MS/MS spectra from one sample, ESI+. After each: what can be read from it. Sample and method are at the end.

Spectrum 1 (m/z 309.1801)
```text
55.055 : 2
57.070 : 4 = C4H9+
69.070 : 2
70.065 : 3 = C4H8N+
74.024 : 10 = C2H4NO2+
83.049 : 4 = C5H7O+
84.081 : 4 = C5H10N+
86.096 : 26 = C5H12N+
96.044 : 70 = C5H6NO+
112.076 : 7 = C6H10NO+
130.086 : 16 = C6H12NO2+
132.102 : 11 = C6H14NO2+
150.091 : 3
263.176 : 3 = C15H23N2O2+ loss of CH2O2
309.180 : 100 = C16H25N2O4+ (precursor)
```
Best ion formula, uncertain: C16H25N2O4+. Class: Carboxylic acids and derivatives. (p = 0.71). It comes off at 159 s.

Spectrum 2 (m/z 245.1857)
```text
55.055 : 5 = C4H7+
70.065 : 7 = C4H8N+
72.081 : 100 = C4H10N+
84.081 : 9 = C5H10N+
86.096 : 51 = C5H12N+
120.081 : 4 = C8H10N+
146.118 : 66 = C7H16NO2+ loss of C5H9NO
154.123 : 10 = C9H16NO+ loss of C3H9NO2
185.166 : 4
199.116 : 3
210.112 : 10
226.107 : 3
228.101 : 4
245.188 : 6 = C12H25N2O3+ (precursor)
```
C12H25N2O3+; most likely C12H24N2O3 as [M+H]+. No structure assigned. Class: Carboxylic acids and derivatives. (p = 0.98). It comes off at 159 s.

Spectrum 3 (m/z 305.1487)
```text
84.081 : 4
131.049 : 11 = C9H7O+
160.076 : 100 = C10H10NO+
161.079 : 5
269.128 : 4 = C16H17N2O2+ loss of 2 H2O
287.138 : 26 = C16H19N2O3+ loss of H2O
305.150 : 4 = C16H21N2O4+ (precursor)
```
C16H21N2O4+; most likely C16H20N2O4 as [M+H]+. No structure assigned. Class: Indoles and derivatives. (p = 0.99). It comes off at 160 s.
Ranked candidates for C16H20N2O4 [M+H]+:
O=C(O)CCCCC(=O)NCCc1c[nH]c2ccc(O)cc12 (in silico): 0.20
none of these: 0.80

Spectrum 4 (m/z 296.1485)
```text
70.065 : 9 = C4H8N+
72.081 : 29 = C4H10N+
84.081 : 16 = C5H10N+
86.096 : 9 = C5H12N+
96.044 : 57 = C5H6NO+
97.048 : 8
98.060 : 9 = C5H8NO+
116.071 : 26 = C5H10NO2+
118.086 : 12 = C5H12NO2+
154.086 : 23 = C8H12NO2+
154.123 : 8 = C9H16NO+
216.138 : 9 = C14H18NO+ loss of CH4O4
232.134 : 7 = C14H18NO2+ loss of CH2O2 + H2O
242.116 : 10
260.128 : 52 = C15H18NO3+ loss of 2 H2O
278.138 : 100 = C15H20NO4+ loss of H2O
279.142 : 11
296.150 : 56 = C15H22NO5+ (precursor)
```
C15H22NO5+; most likely C15H21NO5 as [M+H]+. No structure assigned. (p = 0.85). It comes off at 163 s.

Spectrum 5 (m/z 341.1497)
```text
70.065 : 7
84.081 : 5
86.097 : 5
130.065 : 50 = C9H8N+
134.096 : 15
137.060 : 100 = C8H9O2+
138.063 : 7
144.081 : 4 = C10H10N+
146.060 : 7 = C9H8NO+
188.071 : 61 = C11H10NO2+
189.074 : 4
200.071 : 5
205.097 : 27 = C11H13N2O2+
229.154 : 4
264.102 : 10 = C17H14NO2+ loss of C2H7NO2
278.118 : 3 = C18H16NO2+ loss of CH5NO2
324.123 : 20 = C19H18NO4+ loss of NH3
341.151 : 11 = C19H21N2O4+ (precursor)
```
C19H20N2O4, [M+H]+: COc1cc(CNC(Cc2c[nH]c3ccccc23)C(=O)O)ccc1O or an isomer (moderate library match). It comes off at 168 s.

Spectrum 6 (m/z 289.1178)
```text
70.065 : 12 = C4H8N+
72.081 : 4 = C4H10N+
81.034 : 5 = C5H5O+
84.081 : 19 = C5H10N+
86.096 : 9 = C5H12N+
116.071 : 7 = C5H10NO2+
124.076 : 2 = C7H10NO+
130.086 : 2 = C6H12NO2+
154.122 : 6
229.098 : 24 = C13H13N2O2+ loss of C2H4O2
230.104 : 22 = C13H14N2O2+•
243.112 : 5 = C14H15N2O2+ loss of CH2O2
243.149 : 2
244.097 : 4 = C14H14NO3+ loss of CH3NO
245.128 : 2 = C14H17N2O2+ loss of CO2
271.107 : 17 = C15H15N2O3+ loss of H2O
272.091 : 4 = C15H14NO4+ loss of NH3
289.118 : 100 = C15H17N2O4+ (precursor)
```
Level 4: C15H16N2O4 | [M+H]+. It comes off at 169 s.

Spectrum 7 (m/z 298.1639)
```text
70.065 : 7 = C4H8N+
81.034 : 4 = C5H5O+
84.081 : 7 = C5H10N+
86.096 : 8 = C5H12N+
97.029 : 10 = C5H5O2+
101.035 : 4
109.028 : 5 = C6H5O2+
110.071 : 4
116.071 : 6 = C5H10NO2+
123.044 : 13 = C7H7O2+
140.071 : 19 = C7H10NO2+
154.123 : 24 = C9H16NO+
166.123 : 95 = C10H16NO+
167.126 : 7
250.144 : 33 = C14H20NO3+ loss of CH4O2
262.144 : 100 = C15H20NO3+ loss of 2 H2O
263.147 : 8
280.154 : 45 = C15H22NO4+ loss of H2O
```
The ion is C15H24NO5+. (p = 0.95). It comes off at 170 s.

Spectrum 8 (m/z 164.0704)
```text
80.945 : 4
100.024 : 4
116.966 : 8
136.076 : 100 = C8H10NO+ loss of CO
137.079 : 7
139.982 : 19
140.982 : 8
141.979 : 11
164.071 : 28 = C9H10NO2+ (precursor)
```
The ion is C9H10NO2+. This ion alone may not settle the call. (p = 0.97). It comes off at 171 s.

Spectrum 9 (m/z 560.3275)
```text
69.034 : 14 = C4H5O+
70.065 : 9
73.029 : 6 = C3H5O2+
83.049 : 7 = C5H7O+
86.097 : 11
87.044 : 37 = C4H7O2+
89.060 : 100 = C4H9O2+
99.044 : 34 = C5H7O2+
111.044 : 22 = C6H7O2+
125.060 : 10 = C7H9O2+
131.070 : 6 = C6H11O3+
133.086 : 57 = C6H13O3+
136.076 : 6
155.070 : 21 = C8H11O3+
173.081 : 9 = C8H13O4+
177.112 : 10 = C8H17O4+
195.122 : 5 = C8H19O5+
543.302 : 11 = C24H47O13+ loss of NH3
```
C24H50NO13+; most likely C24H46O13 as [M+NH4]+. No structure assigned. (p = 0.98). It comes off at 172 s.

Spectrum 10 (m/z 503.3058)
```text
70.065 : 4
86.096 : 5
87.044 : 9 = C4H7O2+
89.060 : 100 = C4H9O2+
133.086 : 53 = C6H13O3+
177.112 : 11 = C8H17O4+
```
[M+H]+ of undecaethylene glycol (C22H46O12); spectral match. OCCOCCOCCOCCOCCOCCOCCOCCOCCOCCOCCO. Class: Organic oxygen compounds > Organooxygen compounds. It comes off at 173 s.

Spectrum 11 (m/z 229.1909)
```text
57.070 : 4
70.065 : 6 = C4H8N+
72.045 : 3 = C3H6NO+
85.065 : 4 = C5H9O+
86.096 : 39 = C5H12N+
116.071 : 3 = C5H10NO2+
124.076 : 4 = C7H10NO+
128.107 : 41 = C7H14NO+
145.134 : 100 = C7H17N2O+ loss of C5H8O
146.137 : 4
154.123 : 10
170.154 : 10 = C10H20NO+ loss of C2H5NO
182.081 : 3
187.180 : 8 = C10H23N2O+ loss of C2H2O
194.118 : 4
229.191 : 27 = C12H25N2O2+ (precursor)
```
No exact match. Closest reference: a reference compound, CCC(=O)NCCCCCNC(C)=O ([M+H]+ 201.1598), shifted by +28.0313 (+C2H4). That gives C12H24N2O2 ([M+H]+). The formula is firmer than the structure. It comes off at 174 s.

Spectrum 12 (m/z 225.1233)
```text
97.076 : 6 = C5H9N2+
137.071 : 4 = C7H9N2O+ loss of C4H8O2
141.066 : 3
150.091 : 2
151.123 : 3
152.094 : 24 = C8H12N2O+•
153.102 : 5 = C8H13N2O+ loss of C3H4O2
166.110 : 3
179.118 : 5 = C10H15N2O+ loss of CH2O2
181.134 : 79 = C10H17N2O+ loss of CO2
182.137 : 6
207.113 : 10 = C11H15N2O2+ loss of H2O
225.124 : 100 = C11H17N2O3+ (precursor)
```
C11H17N2O3+; most likely C11H16N2O3 as [M+H]+. No structure assigned. (p = 0.96). It comes off at 174 s.

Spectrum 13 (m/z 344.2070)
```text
60.081 : 14 = C3H10N+
70.065 : 12 = C4H8N+
72.081 : 8 = C4H10N+
81.034 : 8 = C5H5O+
84.081 : 21 = C5H10N+
85.028 : 73 = C4H5O2+
86.096 : 23 = C5H12N+
95.086 : 8 = C7H11+
109.101 : 8 = C8H13+
116.071 : 7 = C5H10NO2+
119.086 : 51 = C9H11+
137.096 : 63 = C9H13O+
147.080 : 9 = C10H11O+
165.091 : 18 = C10H13O2+
183.101 : 12 = C10H15O3+
201.112 : 23 = C10H17O4+
285.134 : 9 = C14H21O6+ loss of C3H9N
344.208 : 100 = C17H30NO6+ (precursor)
```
CAR 10:2;O2, C17H29NO6, [M+H]+; acylcarnitine by its class-specific fragments. It comes off at 175 s.

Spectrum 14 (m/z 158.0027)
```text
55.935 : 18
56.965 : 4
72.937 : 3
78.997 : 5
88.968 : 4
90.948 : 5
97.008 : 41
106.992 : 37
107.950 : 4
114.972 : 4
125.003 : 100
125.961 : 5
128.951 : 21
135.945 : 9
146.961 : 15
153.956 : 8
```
No annotation. It comes off at 176 s.

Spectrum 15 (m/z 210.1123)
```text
70.066 : 4
95.086 : 5 = C7H11+
96.081 : 5 = C6H10N+
108.045 : 9 = C6H6NO+
123.081 : 8 = C8H11O+ loss of C3H5NO2
124.076 : 100 = C7H10NO+ loss of C4H6O2
125.078 : 4
150.091 : 5 = C9H12NO+ loss of C2H4O2
164.107 : 30 = C10H14NO+ loss of CH2O2
165.091 : 12 = C10H13O2+ loss of CH3NO
167.094 : 4
168.102 : 6 = C9H14NO2+ loss of C2H2O
178.038 : 5
192.102 : 14 = C11H14NO2+ loss of H2O
210.112 : 39 = C11H16NO3+ (precursor)
```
C11H16NO3+; most likely C11H15NO3 as [M+H]+. No structure assigned. (p = 0.77). It comes off at 176 s.

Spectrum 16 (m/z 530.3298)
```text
106.065 : 21 = C7H8N+
117.070 : 15 = C9H9+
124.112 : 21 = C8H14N+
268.114 : 5
296.145 : 100
297.148 : 8
405.235 : 81
406.238 : 9
```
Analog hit: Maraviroc | Cc1nnc(C(C)C)n1C1CC2CCC(C1)N2CCC(NC(=O)C1CCC(F)(F)CC1)c1ccccc1 | [M+H]+ | delta +15.9949 | +O. That gives C29H41F2N5O2 ([M+H]+). Reads as an extra oxygen (hydroxylated or oxidized form). Treat the relationship as a lead only. It comes off at 176 s.

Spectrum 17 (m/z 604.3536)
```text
69.034 : 12 = C4H5O+
83.049 : 8 = C5H7O+
86.097 : 6
87.044 : 35 = C4H7O2+
89.060 : 100 = C4H9O2+
95.049 : 5 = C6H7O+
99.044 : 34 = C5H7O2+
111.044 : 17 = C6H7O2+
125.060 : 9 = C7H9O2+
129.055 : 5 = C6H9O3+
131.070 : 6 = C6H11O3+
133.086 : 60 = C6H13O3+
137.060 : 5 = C8H9O2+
155.070 : 19 = C8H11O3+
173.081 : 9 = C8H13O4+
177.112 : 13 = C8H17O4+
447.348 : 4
587.327 : 6 = C26H51O14+ loss of NH3
```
C26H54NO14+; most likely C26H50O14 as [M+NH4]+. No structure assigned. (p = 0.96). It comes off at 178 s.

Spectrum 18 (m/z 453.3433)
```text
70.065 : 19 = C4H8N+
72.081 : 14 = C4H10N+
84.081 : 35 = C5H10N+
86.097 : 28 = C5H12N+
96.081 : 15 = C6H10N+
113.107 : 7 = C6H13N2+
114.091 : 38 = C6H12NO+
116.071 : 13 = C5H10NO2+
120.081 : 12 = C8H10N+
156.011 : 11
180.102 : 9 = C10H14NO2+
209.165 : 43 = C12H21N2O+
226.191 : 11 = C12H24N3O+
228.159 : 14 = C12H22NO3+
322.249 : 42 = C18H32N3O2+
435.333 : 64 = C24H43N4O3+ loss of H2O
436.335 : 8
453.343 : 100 = C24H45N4O4+ (precursor)
```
Formula only (level 4): C24H44N4O4, [M+H]+. It comes off at 179 s.

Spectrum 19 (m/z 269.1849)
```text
56.050 : 26 = C3H6N+
69.070 : 10 = C5H9+
70.065 : 26 = C4H8N+
84.081 : 53 = C5H10N+
86.097 : 25 = C5H12N+
98.097 : 12 = C6H12N+
110.060 : 10 = C6H8NO+
110.071 : 10
116.071 : 14 = C5H10NO2+
124.076 : 14 = C7H10NO+
126.091 : 30 = C7H12NO+
154.123 : 40 = C9H16NO+
166.123 : 40 = C10H16NO+
175.119 : 23
178.086 : 25
205.086 : 10
252.159 : 99 = C14H22NO3+ loss of NH3
269.187 : 100 = C14H25N2O3+ (precursor)
```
Formula only (level 4): C14H24N2O3, [M+H]+. It comes off at 179 s.

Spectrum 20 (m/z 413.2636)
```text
70.065 : 37 = C4H8N+
84.081 : 10 = C5H10N+
86.060 : 9 = C4H8NO+
86.097 : 25 = C5H12N+
105.070 : 10 = C8H9+
112.076 : 15 = C6H10NO+
116.071 : 10 = C5H10NO2+
121.101 : 18 = C9H13+
124.076 : 26 = C7H10NO+
142.086 : 100 = C7H12NO2+
147.117 : 40 = C11H15+
150.091 : 12 = C9H12NO+
165.127 : 50 = C11H17O+
168.102 : 27 = C9H14NO2+
229.155 : 40 = C11H21N2O3+
232.169 : 10 = C15H22NO+
250.180 : 44 = C15H24NO2+
335.233 : 19 = C19H31N2O3+ loss of C2H6O3
```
Best ion formula, uncertain: C21H37N2O6+. (p = 0.70). It comes off at 180 s.

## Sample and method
Source: Homo sapiens
MS platform: Q Exactive
Run details: material: stool; treatment: stored dry (no buffer); method: C18 RP UHPLC positive, Q Exactive
Study: Neurogerm Core buffer-stored samples.
Tags: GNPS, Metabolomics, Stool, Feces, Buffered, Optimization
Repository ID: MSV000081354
